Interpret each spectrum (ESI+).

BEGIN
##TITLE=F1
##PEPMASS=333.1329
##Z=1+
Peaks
MZ=288.100|INT=10
MZ=287.081|INT=5
MZ=177.067|INT=9
MZ=168.073|INT=6
MZ=167.070|INT=100 "C9H11O3+ (loss of C9H10O3)"
MZ=149.060|INT=21 "C9H9O2+ (loss of C9H12O4)"
MZ=137.060|INT=86 "C8H9O2+ (loss of C10H12O4)"
END
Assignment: Composition C18H21O6+; not identified further. Eluted at 2.1 min.

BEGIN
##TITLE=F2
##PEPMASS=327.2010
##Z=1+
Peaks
MZ=327.203|INT=13 "precursor"
MZ=177.112|INT=15 "C8H17O4+ (loss of C6H14O4)"
MZ=133.086|INT=60 "C6H13O3+ (loss of C8H18O5)"
MZ=89.060|INT=100 "C4H9O2+"
END
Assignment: Composition C14H31O8+; not identified further. Likely class: Organooxygen compounds. Eluted at 2.3 min.

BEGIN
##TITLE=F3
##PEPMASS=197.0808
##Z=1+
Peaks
MZ=197.080|INT=54 "precursor"
MZ=182.057|INT=42 "C9H10O4+•"
MZ=179.106|INT=15
MZ=179.070|INT=50 "C10H11O3+ (loss of H2O)"
MZ=174.985|INT=44
MZ=151.075|INT=9 "C9H11O2+ (loss of CH2O2)"
MZ=151.039|INT=100 "C8H7O3+ (loss of C2H6O)"
MZ=137.096|INT=11
MZ=137.060|INT=9 "C8H9O2+ (loss of C2H4O2)"
MZ=131.974|INT=18
MZ=125.060|INT=43 "C7H9O2+ (loss of C3H4O2)"
MZ=119.085|INT=8 "C9H11+ (loss of CH2O4)"
MZ=113.964|INT=23
MZ=109.065|INT=8 "C7H9O+ (loss of C3H4O3)"
MZ=95.085|INT=8 "C7H11+ (loss of C3H2O4)"
MZ=95.049|INT=7 "C6H7O+ (loss of C4H6O3)"
MZ=93.070|INT=8 "C7H9+ (loss of C3H4O4)"
MZ=73.028|INT=40 "C3H5O2+ (loss of C7H8O2)"
END
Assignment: Likely formula C10H12O4 ([M+H]+, ion C10H13O4+). Likely class: Organooxygen compounds. Eluted at 2.1 min.
Structure candidates for C10H12O4 [M+H]+, most likely first: 0.20 beta-Hydroxypropiovanillone, COc1cc(C(=O)CCO)ccc1O; 0.80 not listed

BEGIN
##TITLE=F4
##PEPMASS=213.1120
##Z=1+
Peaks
MZ=213.112|INT=10 "precursor"
MZ=195.101|INT=33 "C11H15O3+ (loss of H2O)"
MZ=177.091|INT=4 "C11H13O2+ (loss of 2 H2O)"
MZ=168.073|INT=5
MZ=167.070|INT=100 "C9H11O3+ (loss of C2H6O)"
MZ=163.075|INT=39 "C10H11O2+ (loss of CH6O2)"
MZ=153.091|INT=10 "C9H13O2+ (loss of C2H4O2)"
MZ=149.940|INT=10
MZ=135.080|INT=18 "C9H11O+ (loss of C2H6O3)"
MZ=107.049|INT=29 "C7H7O+ (loss of C4H10O3)"
MZ=101.060|INT=5 "C5H9O2+ (loss of C6H8O2)"
MZ=99.044|INT=5 "C5H7O2+ (loss of C6H10O2)"
MZ=88.076|INT=5
END
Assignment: Composition C11H17O4+; not identified further. Likely class: Phenols. Eluted at 2.2 min.

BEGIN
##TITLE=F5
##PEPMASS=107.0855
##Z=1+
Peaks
MZ=107.085|INT=100 "precursor"
MZ=105.070|INT=33
MZ=95.049|INT=4
MZ=91.054|INT=72 "C7H7+ (loss of CH4)"
MZ=80.057|INT=4
MZ=79.054|INT=73 "C6H7+ (loss of C2H4)"
MZ=67.054|INT=5 "C5H7+ (loss of C3H4)"
MZ=65.039|INT=7 "C5H5+ (loss of C3H6)"
END
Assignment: Composition C8H11+; not identified further. May be an in-source fragment. Eluted at 2.5 min.

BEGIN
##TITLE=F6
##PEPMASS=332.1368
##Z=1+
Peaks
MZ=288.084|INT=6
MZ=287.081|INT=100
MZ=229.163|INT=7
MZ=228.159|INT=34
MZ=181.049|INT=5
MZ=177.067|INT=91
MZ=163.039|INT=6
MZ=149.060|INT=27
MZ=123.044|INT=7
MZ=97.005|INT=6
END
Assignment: Not annotated. Eluted at 2.4 min.

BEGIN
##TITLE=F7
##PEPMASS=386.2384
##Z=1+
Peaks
MZ=367.210|INT=8
MZ=342.185|INT=10
MZ=341.180|INT=100 "C14H29O9+ (loss of C2H7N)"
MZ=313.185|INT=9 "C13H29O8+ (loss of C3H7NO)"
MZ=235.118|INT=14
MZ=207.139|INT=10
MZ=207.122|INT=9 "C9H19O5+ (loss of C7H17NO4)"
MZ=191.091|INT=12 "C8H15O5+ (loss of C8H21NO4)"
MZ=177.112|INT=15 "C8H17O4+"
MZ=147.065|INT=16 "C6H11O4+"
MZ=133.086|INT=55 "C6H13O3+"
MZ=131.070|INT=11 "C6H11O3+"
MZ=123.117|INT=16 "C9H15+"
MZ=103.039|INT=95 "C4H7O3+"
MZ=89.060|INT=52 "C4H9O2+"
MZ=87.044|INT=24 "C4H7O2+"
MZ=85.028|INT=9 "C4H5O2+"
MZ=70.065|INT=15
END
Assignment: Likely formula C16H32O9 ([M+NH4]+, ion C16H36NO9+). Eluted at 2.4 min.
Structure candidates for C16H32O9 [M+NH4]+, most likely first: 0.14 CCOC(=O)COCCOCCOCCOCCOCCOCCO; 0.86 not listed

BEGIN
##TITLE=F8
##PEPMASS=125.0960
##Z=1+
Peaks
MZ=125.096|INT=100 "precursor"
MZ=120.981|INT=10
MZ=111.044|INT=7
MZ=108.044|INT=9
MZ=107.085|INT=27 "C8H11+ (loss of H2O)"
MZ=102.970|INT=13
MZ=97.065|INT=26 "C6H9O+ (loss of C2H4)"
MZ=97.028|INT=15
MZ=84.960|INT=44
MZ=84.045|INT=8
MZ=83.049|INT=49 "C5H7O+ (loss of C3H6)"
MZ=81.070|INT=21 "C6H9+ (loss of C2H4O)"
MZ=80.049|INT=11
MZ=79.054|INT=32 "C6H7+ (loss of C2H6O)"
MZ=69.070|INT=8 "C5H9+ (loss of C3H4O)"
MZ=69.034|INT=15 "C4H5O+ (loss of C4H8)"
MZ=67.054|INT=8 "C5H7+ (loss of C3H6O)"
MZ=55.055|INT=17 "C4H7+ (loss of C4H6O)"
END
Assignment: Composition C8H13O+; not identified further. Eluted at 2.3 min.

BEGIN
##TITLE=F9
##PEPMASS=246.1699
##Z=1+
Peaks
MZ=229.142|INT=11 "C12H21O4+ (loss of NH3)"
MZ=211.133|INT=100 "C12H19O3+ (loss of H2O + NH3)"
MZ=204.927|INT=18
MZ=193.122|INT=36 "C12H17O2+ (loss of 2 H2O + NH3)"
MZ=175.111|INT=16 "C12H15O+ (loss of H9NO3)"
MZ=169.122|INT=44 "C10H17O2+ (loss of C2H7NO2)"
MZ=153.091|INT=65 "C9H13O2+ (loss of C3H11NO2)"
MZ=151.112|INT=29 "C10H15O+ (loss of C2H9NO3)"
MZ=135.080|INT=39 "C9H11O+ (loss of C3H13NO3)"
MZ=133.101|INT=17 "C10H13+ (loss of C2H11NO4)"
MZ=124.087|INT=26
MZ=111.080|INT=9 "C7H11O+ (loss of C5H13NO3)"
MZ=109.065|INT=34 "C7H9O+ (loss of C5H15NO3)"
MZ=99.044|INT=78 "C5H7O2+ (loss of C7H17NO2)"
MZ=95.085|INT=14 "C7H11+ (loss of C5H13NO4)"
MZ=95.049|INT=49 "C6H7O+ (loss of C6H17NO3)"
MZ=93.070|INT=10 "C7H9+ (loss of C5H15NO4)"
MZ=86.097|INT=10
END
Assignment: Likely formula C12H20O4 ([M+NH4]+, ion C12H24NO4+). Eluted at 2.3 min.

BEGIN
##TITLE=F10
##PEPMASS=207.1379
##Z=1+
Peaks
MZ=207.138|INT=73 "precursor"
MZ=189.127|INT=36 "C13H17O+ (loss of H2O)"
MZ=184.969|INT=10
MZ=165.127|INT=20 "C11H17O+ (loss of C2H2O)"
MZ=161.132|INT=25 "C12H17+ (loss of CH2O2)"
MZ=149.096|INT=86 "C10H13O+ (loss of C3H6O)"
MZ=147.117|INT=17 "C11H15+ (loss of C2H4O2)"
MZ=143.997|INT=9
MZ=135.117|INT=10 "C10H15+ (loss of C3H4O2)"
MZ=123.080|INT=70 "C8H11O+ (loss of C5H8O)"
MZ=121.101|INT=13 "C9H13+ (loss of C4H6O2)"
MZ=119.085|INT=18 "C9H11+ (loss of C4H8O2)"
MZ=113.060|INT=13 "C6H9O2+ (loss of C7H10)"
MZ=107.085|INT=18 "C8H11+ (loss of C5H8O2)"
MZ=95.085|INT=100 "C7H11+ (loss of C6H8O2)"
MZ=85.065|INT=15 "C5H9O+ (loss of C8H10O)"
MZ=84.960|INT=16
MZ=67.054|INT=9 "C5H7+ (loss of C8H12O2)"
END
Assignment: Composition C13H19O2+; not identified further. Eluted at 2.5 min.

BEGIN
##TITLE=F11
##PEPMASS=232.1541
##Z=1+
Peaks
MZ=232.153|INT=82 "precursor"
MZ=215.978|INT=19
MZ=197.117|INT=20 "C11H17O3+ (loss of H2O + NH3)"
MZ=195.113|INT=24
MZ=191.068|INT=20
MZ=186.149|INT=18 "C10H20NO2+ (loss of CH2O2)"
MZ=179.106|INT=20 "C11H15O2+ (loss of 2 H2O + NH3)"
MZ=174.128|INT=22
MZ=173.096|INT=17
MZ=172.133|INT=100 "C9H18NO2+ (loss of C2H4O2)"
MZ=167.951|INT=25
MZ=154.122|INT=29 "C9H16NO+ (loss of C2H6O3)"
MZ=140.107|INT=21 "C8H14NO+ (loss of C3H8O3)"
MZ=119.085|INT=17 "C9H11+ (loss of C2H11NO4)"
MZ=111.081|INT=18 "C7H11O+ (loss of C4H11NO3)"
MZ=101.060|INT=20 "C5H9O2+ (loss of C6H13NO2)"
MZ=95.086|INT=20 "C7H11+ (loss of C4H11NO4)"
MZ=81.070|INT=19 "C6H9+ (loss of C5H13NO4)"
END
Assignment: Tentative composition C11H22NO4+. Eluted at 2.2 min.

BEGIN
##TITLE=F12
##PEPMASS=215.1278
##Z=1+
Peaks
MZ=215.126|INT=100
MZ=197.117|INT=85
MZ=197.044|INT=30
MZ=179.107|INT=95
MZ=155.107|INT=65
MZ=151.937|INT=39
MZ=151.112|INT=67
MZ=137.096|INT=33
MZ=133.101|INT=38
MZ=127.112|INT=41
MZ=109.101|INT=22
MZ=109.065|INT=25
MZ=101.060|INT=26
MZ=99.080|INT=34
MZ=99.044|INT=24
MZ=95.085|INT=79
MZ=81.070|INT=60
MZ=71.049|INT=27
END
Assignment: Unknown. Eluted at 2.5 min.

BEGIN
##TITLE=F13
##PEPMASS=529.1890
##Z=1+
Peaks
MZ=529.189|INT=100 "precursor"
MZ=397.147|INT=3 "C17H26NaO9+ (loss of C5H8O4)"
MZ=318.087|INT=1
MZ=317.084|INT=18 "C11H18NaO9+"
MZ=235.093|INT=2 "C11H16NaO4+"
MZ=234.086|INT=3 "C11H15NaO4+•"
MZ=229.068|INT=1 "C8H14NaO6+"
MZ=205.047|INT=2 "C9H10NaO4+"
END
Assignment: Likely formula C22H34O13 ([M+Na]+, ion C22H34NaO13+). Eluted at 2.4 min.

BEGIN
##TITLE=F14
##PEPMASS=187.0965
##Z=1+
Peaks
MZ=187.097|INT=15 "precursor"
MZ=169.086|INT=12 "C9H13O3+ (loss of H2O)"
MZ=151.075|INT=24 "C9H11O2+ (loss of 2 H2O)"
MZ=141.091|INT=20 "C8H13O2+ (loss of CH2O2)"
MZ=124.084|INT=5
MZ=123.080|INT=100 "C8H11O+ (loss of CH2O2 + H2O)"
MZ=105.070|INT=9 "C8H9+ (loss of CH6O4)"
MZ=95.085|INT=27 "C7H11+ (loss of C2H4O4)"
MZ=81.070|INT=22 "C6H9+ (loss of C3H6O4)"
MZ=79.054|INT=9 "C6H7+ (loss of C3H8O4)"
END
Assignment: Composition C9H15O4+; not identified further. Eluted at 2.5 min.

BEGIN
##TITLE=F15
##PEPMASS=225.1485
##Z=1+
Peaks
MZ=225.147|INT=22 "precursor"
MZ=207.138|INT=58 "C13H19O2+ (loss of H2O)"
MZ=207.101|INT=18
MZ=189.128|INT=15 "C13H17O+ (loss of 2 H2O)"
MZ=184.970|INT=16
MZ=161.096|INT=12 "C11H13O+ (loss of C2H8O2)"
MZ=149.096|INT=22 "C10H13O+ (loss of C3H8O2)"
MZ=123.117|INT=100 "C9H15+ (loss of C4H6O3)"
MZ=123.081|INT=17 "C8H11O+ (loss of C5H10O2)"
MZ=121.101|INT=15 "C9H13+ (loss of C4H8O3)"
MZ=119.086|INT=12 "C9H11+ (loss of C4H10O3)"
MZ=109.101|INT=16 "C8H13+ (loss of C5H8O3)"
MZ=107.086|INT=11 "C8H11+ (loss of C5H10O3)"
MZ=99.044|INT=16 "C5H7O2+ (loss of C8H14O)"
MZ=95.085|INT=11 "C7H11+ (loss of C6H10O3)"
MZ=95.049|INT=23 "C6H7O+ (loss of C7H14O2)"
MZ=85.028|INT=85 "C4H5O2+ (loss of C9H16O)"
MZ=81.070|INT=13 "C6H9+ (loss of C7H12O3)"
END
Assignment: Composition C13H21O3+; not identified further. Eluted at 2.4 min.

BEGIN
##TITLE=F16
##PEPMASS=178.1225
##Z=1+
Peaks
MZ=178.122|INT=100 "precursor"
MZ=163.039|INT=3
MZ=161.096|INT=3 "C11H13O+ (loss of NH3)"
MZ=161.060|INT=11
MZ=155.975|INT=6
MZ=147.044|INT=22
MZ=137.096|INT=3 "C9H13O+ (loss of C2H3N)"
MZ=137.060|INT=3
MZ=133.101|INT=6 "C10H13+ (loss of CH3NO)"
MZ=133.065|INT=4 "C9H9O+ (loss of C2H7N)"
MZ=119.085|INT=5 "C9H11+ (loss of C2H5NO)"
MZ=119.049|INT=36 "C8H7O+ (loss of C3H9N)"
MZ=105.070|INT=4 "C8H9+ (loss of C3H7NO)"
MZ=91.054|INT=7 "C7H7+ (loss of C4H9NO)"
MZ=88.022|INT=4
MZ=73.028|INT=6
MZ=58.065|INT=13 "C3H8N+ (loss of C8H8O)"
MZ=55.018|INT=8 "C3H3O+ (loss of C8H13N)"
END
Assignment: Composition C11H16NO+; not identified further. Eluted at 2.2 min.
Structure candidates for C11H16NO [M]+, most likely first: 0.33 trimethyl(phenacyl)azanium, C[N+](C)(C)CC(=O)c1ccccc1; 0.67 not listed

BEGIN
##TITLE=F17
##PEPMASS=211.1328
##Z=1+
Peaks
MZ=211.130|INT=9 "precursor"
MZ=193.122|INT=9 "C12H17O2+ (loss of H2O)"
MZ=193.085|INT=8
MZ=169.122|INT=20 "C10H17O2+ (loss of C2H2O)"
MZ=153.091|INT=13 "C9H13O2+ (loss of C3H6O)"
MZ=151.112|INT=10 "C10H15O+ (loss of C2H4O2)"
MZ=150.063|INT=8
MZ=149.060|INT=100 "C9H9O2+ (loss of C3H10O)"
MZ=135.080|INT=11 "C9H11O+ (loss of C3H8O2)"
MZ=133.101|INT=9 "C10H13+ (loss of C2H6O3)"
MZ=123.080|INT=7 "C8H11O+ (loss of C4H8O2)"
MZ=109.065|INT=16 "C7H9O+ (loss of C5H10O2)"
MZ=105.033|INT=49 "C7H5O+ (loss of C5H14O2)"
MZ=99.044|INT=55 "C5H7O2+ (loss of C7H12O)"
MZ=95.085|INT=10 "C7H11+ (loss of C5H8O3)"
MZ=95.049|INT=19 "C6H7O+ (loss of C6H12O2)"
MZ=93.070|INT=8 "C7H9+ (loss of C5H10O3)"
MZ=71.049|INT=7 "C4H7O+ (loss of C8H12O2)"
END
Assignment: Composition C12H19O3+; not identified further. Eluted at 1.8 min.

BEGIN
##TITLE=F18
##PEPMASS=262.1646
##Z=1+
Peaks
MZ=256.940|INT=11
MZ=245.138|INT=12 "C12H21O5+ (loss of NH3)"
MZ=238.929|INT=15
MZ=227.092|INT=10
MZ=221.078|INT=66
MZ=209.116|INT=15 "C12H17O3+ (loss of 2 H2O + NH3)"
MZ=181.122|INT=11 "C11H17O2+ (loss of CH7NO3)"
MZ=181.049|INT=14
MZ=120.081|INT=64
MZ=116.071|INT=100
MZ=99.044|INT=8 "C5H7O2+ (loss of C7H17NO3)"
MZ=91.054|INT=17 "C7H7+ (loss of C5H17NO5)"
MZ=90.976|INT=15
MZ=87.044|INT=52 "C4H7O2+ (loss of C8H17NO3)"
MZ=86.096|INT=10
MZ=81.070|INT=10 "C6H9+ (loss of C6H15NO5)"
MZ=81.033|INT=21 "C5H5O+ (loss of C7H19NO4)"
MZ=70.065|INT=10
END
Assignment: Composition C12H24NO5+; not identified further. Eluted at 2.1 min.

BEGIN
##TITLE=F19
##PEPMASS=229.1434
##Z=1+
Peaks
MZ=211.133|INT=16 "C12H19O3+ (loss of H2O)"
MZ=193.122|INT=16 "C12H17O2+ (loss of 2 H2O)"
MZ=175.112|INT=11 "C12H15O+ (loss of 3 H2O)"
MZ=169.122|INT=37 "C10H17O2+ (loss of C2H4O2)"
MZ=153.091|INT=32 "C9H13O2+ (loss of C3H8O2)"
MZ=151.112|INT=19 "C10H15O+ (loss of C2H6O3)"
MZ=135.080|INT=43 "C9H11O+ (loss of C3H10O3)"
MZ=133.101|INT=17 "C10H13+ (loss of C2H8O4)"
MZ=123.080|INT=7 "C8H11O+ (loss of C4H10O3)"
MZ=111.080|INT=6 "C7H11O+ (loss of C5H10O3)"
MZ=109.101|INT=7 "C8H13+ (loss of C4H8O4)"
MZ=109.065|INT=29 "C7H9O+ (loss of C5H12O3)"
MZ=107.086|INT=6 "C8H11+ (loss of C4H10O4)"
MZ=99.044|INT=100 "C5H7O2+ (loss of C7H14O2)"
MZ=95.085|INT=10 "C7H11+ (loss of C5H10O4)"
MZ=95.049|INT=56 "C6H7O+ (loss of C6H14O3)"
MZ=93.070|INT=10 "C7H9+ (loss of C5H12O4)"
MZ=71.049|INT=10 "C4H7O+ (loss of C8H14O3)"
END
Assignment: Likely formula C12H20O4 ([M+H]+, ion C12H21O4+). Eluted at 2.3 min.

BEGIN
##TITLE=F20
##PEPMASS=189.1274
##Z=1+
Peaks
MZ=189.127|INT=100 "precursor"
MZ=174.104|INT=4
MZ=172.120|INT=4
MZ=171.117|INT=46 "C13H15+ (loss of H2O)"
MZ=166.979|INT=4
MZ=166.029|INT=8
MZ=165.982|INT=7
MZ=159.117|INT=9 "C12H15+ (loss of CH2O)"
MZ=156.093|INT=12 "C12H12+•"
MZ=153.091|INT=5
MZ=149.023|INT=7
MZ=147.117|INT=8 "C11H15+ (loss of C2H2O)"
MZ=147.080|INT=3 "C10H11O+ (loss of C3H6)"
MZ=145.101|INT=13 "C11H13+ (loss of C2H4O)"
MZ=125.096|INT=4 "C8H13O+ (loss of C5H4)"
MZ=119.086|INT=5 "C9H11+ (loss of C4H6O)"
MZ=107.086|INT=4 "C8H11+ (loss of C5H6O)"
MZ=69.034|INT=3 "C4H5O+ (loss of C9H12)"
END
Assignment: Composition C13H17O+; not identified further. Eluted at 2.4 min.

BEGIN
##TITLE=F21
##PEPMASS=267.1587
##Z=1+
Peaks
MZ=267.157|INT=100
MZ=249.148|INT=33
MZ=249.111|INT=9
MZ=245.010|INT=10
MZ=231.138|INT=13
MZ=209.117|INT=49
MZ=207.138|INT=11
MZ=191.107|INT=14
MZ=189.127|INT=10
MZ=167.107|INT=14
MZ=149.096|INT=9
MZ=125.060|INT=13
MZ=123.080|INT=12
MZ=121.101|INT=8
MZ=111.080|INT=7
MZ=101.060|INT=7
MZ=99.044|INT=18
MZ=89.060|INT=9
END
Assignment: Not annotated. Eluted at 2.5 min.

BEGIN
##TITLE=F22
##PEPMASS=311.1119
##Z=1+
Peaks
MZ=311.113|INT=15 "precursor"
MZ=293.098|INT=11
MZ=275.092|INT=13 "C15H15O5+ (loss of 2 H2O)"
MZ=253.086|INT=26
MZ=251.089|INT=29
MZ=247.095|INT=9
MZ=236.068|INT=34 "C12H12O5+•"
MZ=223.096|INT=18 "C12H15O4+ (loss of C3H4O3)"
MZ=221.081|INT=85 "C12H13O4+ (loss of C3H6O3)"
MZ=220.073|INT=9
MZ=212.079|INT=9
MZ=211.075|INT=100 "C14H11O2+ (loss of CH8O5)"
MZ=209.080|INT=11 "C11H13O4+ (loss of C4H6O3)"
MZ=206.057|INT=20 "C11H10O4+•"
MZ=197.081|INT=44 "C10H13O4+ (loss of C5H6O3)"
MZ=192.078|INT=13 "C11H12O3+•"
MZ=191.070|INT=10 "C11H11O3+ (loss of C4H8O4)"
MZ=103.039|INT=20 "C4H7O3+"
END
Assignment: Tentative composition C15H19O7+. Eluted at 2.3 min.

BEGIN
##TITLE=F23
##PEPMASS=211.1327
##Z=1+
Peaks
MZ=211.132|INT=11 "precursor"
MZ=193.122|INT=7 "C12H17O2+ (loss of H2O)"
MZ=175.112|INT=5 "C12H15O+ (loss of 2 H2O)"
MZ=169.122|INT=38 "C10H17O2+ (loss of C2H2O)"
MZ=153.091|INT=19 "C9H13O2+ (loss of C3H6O)"
MZ=151.112|INT=16 "C10H15O+ (loss of C2H4O2)"
MZ=149.060|INT=21 "C9H9O2+ (loss of C3H10O)"
MZ=135.080|INT=17 "C9H11O+ (loss of C3H8O2)"
MZ=133.101|INT=9 "C10H13+ (loss of C2H6O3)"
MZ=111.080|INT=4 "C7H11O+ (loss of C5H8O2)"
MZ=109.065|INT=25 "C7H9O+ (loss of C5H10O2)"
MZ=105.033|INT=10 "C7H5O+ (loss of C5H14O2)"
MZ=99.044|INT=100 "C5H7O2+ (loss of C7H12O)"
MZ=95.085|INT=6 "C7H11+ (loss of C5H8O3)"
MZ=95.049|INT=31 "C6H7O+ (loss of C6H12O2)"
MZ=93.070|INT=8 "C7H9+ (loss of C5H10O3)"
MZ=71.049|INT=9 "C4H7O+ (loss of C8H12O2)"
END
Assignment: Composition C12H19O3+; not identified further. Eluted at 2.4 min.

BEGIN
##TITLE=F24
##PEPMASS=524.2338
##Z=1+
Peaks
MZ=290.071|INT=6 "C7H16NO11+"
MZ=281.102|INT=10 "C14H17O6+"
MZ=227.091|INT=14 "C11H15O5+"
MZ=209.081|INT=16 "C11H13O4+"
MZ=197.081|INT=6 "C10H13O4+"
MZ=194.057|INT=6
MZ=186.084|INT=11
MZ=185.081|INT=100 "C9H13O4+"
MZ=167.070|INT=4 "C9H11O3+"
MZ=153.055|INT=9 "C8H9O3+"
MZ=133.050|INT=7 "C5H9O4+"
MZ=115.039|INT=6 "C5H7O3+"
MZ=97.028|INT=4 "C5H5O2+"
MZ=87.044|INT=5 "C4H7O2+"
END
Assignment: Likely formula C22H34O13 ([M+NH4]+, ion C22H38NO13+). Eluted at 2.2 min.

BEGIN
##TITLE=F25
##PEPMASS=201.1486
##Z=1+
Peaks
MZ=183.137|INT=97 "C11H19O2+ (loss of H2O)"
MZ=177.980|INT=31
MZ=165.128|INT=22 "C11H17O+ (loss of 2 H2O)"
MZ=159.969|INT=26
MZ=153.127|INT=14 "C10H17O+ (loss of CH4O2)"
MZ=149.985|INT=23
MZ=147.117|INT=15 "C11H15+ (loss of 3 H2O)"
MZ=137.132|INT=26 "C10H17+ (loss of CH2O2 + H2O)"
MZ=131.974|INT=36
MZ=99.080|INT=100 "C6H11O+ (loss of C5H10O2)"
MZ=97.065|INT=95 "C6H9O+ (loss of C5H12O2)"
MZ=95.085|INT=58 "C7H11+ (loss of C4H10O3)"
MZ=95.049|INT=13 "C6H7O+ (loss of C5H14O2)"
MZ=93.070|INT=36 "C7H9+ (loss of C4H12O3)"
MZ=85.065|INT=20 "C5H9O+ (loss of C6H12O2)"
MZ=81.070|INT=30 "C6H9+ (loss of C5H12O3)"
MZ=73.065|INT=52 "C4H9O+ (loss of C7H12O2)"
MZ=71.049|INT=77 "C4H7O+ (loss of C7H14O2)"
END
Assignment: Composition C11H21O3+; not identified further. Eluted at 2.4 min.

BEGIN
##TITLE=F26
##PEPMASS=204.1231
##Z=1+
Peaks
MZ=188.100|INT=6
MZ=187.096|INT=100 "C9H15O4+ (loss of NH3)"
MZ=183.078|INT=46
MZ=169.086|INT=34 "C9H13O3+ (loss of H2O + NH3)"
MZ=162.998|INT=6
MZ=161.065|INT=7
MZ=160.075|INT=11
MZ=151.076|INT=25 "C9H11O2+ (loss of 2 H2O + NH3)"
MZ=141.091|INT=36 "C8H13O2+ (loss of CH5NO2)"
MZ=139.982|INT=52
MZ=123.080|INT=80 "C8H11O+ (loss of CH7NO3)"
MZ=106.050|INT=22
MZ=105.070|INT=6 "C8H9+ (loss of CH9NO4)"
MZ=99.080|INT=7 "C6H11O+ (loss of C3H7NO3)"
MZ=95.085|INT=11 "C7H11+ (loss of C2H7NO4)"
MZ=81.070|INT=15 "C6H9+ (loss of C3H9NO4)"
MZ=79.054|INT=6 "C6H7+ (loss of C3H11NO4)"
MZ=60.045|INT=12
END
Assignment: Composition C9H18NO4+; not identified further. Eluted at 2.4 min.

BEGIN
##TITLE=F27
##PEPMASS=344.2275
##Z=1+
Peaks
MZ=328.205|INT=5
MZ=327.201|INT=51 "C14H31O8+ (loss of NH3)"
MZ=177.112|INT=18 "C8H17O4+ (piece *CCOCCOCCOCCO)"
MZ=163.075|INT=7 "C10H11O2+ (loss of C4H23NO6)"
MZ=133.086|INT=70 "C6H13O3+ (piece *CCOCCOCCO)"
MZ=105.034|INT=4 "C7H5O+"
MZ=89.060|INT=100 "C4H9O2+ (piece *CCOCCO)"
END
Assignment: heptaethylene glycol, OCCOCCOCCOCCOCCOCCOCCO; C14H30O8, [M+NH4]+. No standard was run. Likely class: Organooxygen compounds. Eluted at 2.3 min.
Structure candidates for C14H30O8 [M+NH4]+, most likely first: 0.96 heptaethylene glycol, OCCOCCOCCOCCOCCOCCOCCO; 0.04 not listed

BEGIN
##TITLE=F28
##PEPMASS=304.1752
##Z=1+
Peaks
MZ=304.177|INT=4 "precursor"
MZ=287.081|INT=6
MZ=177.067|INT=6
MZ=137.060|INT=5 "C8H9O2+ (loss of C6H17NO4)"
MZ=118.050|INT=12
MZ=114.055|INT=4
MZ=113.060|INT=100 "C6H9O2+ (loss of C8H17NO4)"
END
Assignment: Composition C14H26NO6+; not identified further. Eluted at 2.4 min.

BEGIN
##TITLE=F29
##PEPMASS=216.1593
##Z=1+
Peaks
MZ=216.159|INT=45 "precursor"
MZ=199.152|INT=7
MZ=199.096|INT=11
MZ=198.149|INT=100 "C11H20NO2+ (loss of H2O)"
MZ=181.086|INT=26
MZ=161.081|INT=9
MZ=151.937|INT=7
MZ=143.070|INT=29 "C7H11O3+ (loss of C4H11N)"
MZ=139.075|INT=7 "C8H11O2+ (loss of C3H11NO)"
MZ=130.123|INT=12 "C7H16NO+ (loss of C4H6O2)"
MZ=125.060|INT=4
MZ=111.080|INT=5 "C7H11O+ (loss of C4H11NO2)"
MZ=98.060|INT=6 "C5H8NO+ (loss of C6H14O2)"
MZ=97.065|INT=9 "C6H9O+ (loss of C5H13NO2)"
MZ=95.085|INT=8 "C7H11+ (loss of C4H11NO3)"
MZ=87.044|INT=22 "C4H7O2+ (loss of C7H15NO)"
MZ=86.060|INT=30 "C4H8NO+ (loss of C7H14O2)"
MZ=69.070|INT=12 "C5H9+ (loss of C6H13NO3)"
END
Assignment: Likely formula C11H21NO3 ([M+H]+, ion C11H22NO3+). Eluted at 2.1 min.

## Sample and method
Source given for the study: built environment
Mass spectrometer: Q Exactive
Preparation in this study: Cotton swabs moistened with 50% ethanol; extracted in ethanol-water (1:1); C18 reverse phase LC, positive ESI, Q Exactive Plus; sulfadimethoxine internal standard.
Material: metal surface swab
Method: C18 positive ESI Q Exactive Plus
Setting: office building
Extract: 50% ethanol
Surface location: microwave handle
Study: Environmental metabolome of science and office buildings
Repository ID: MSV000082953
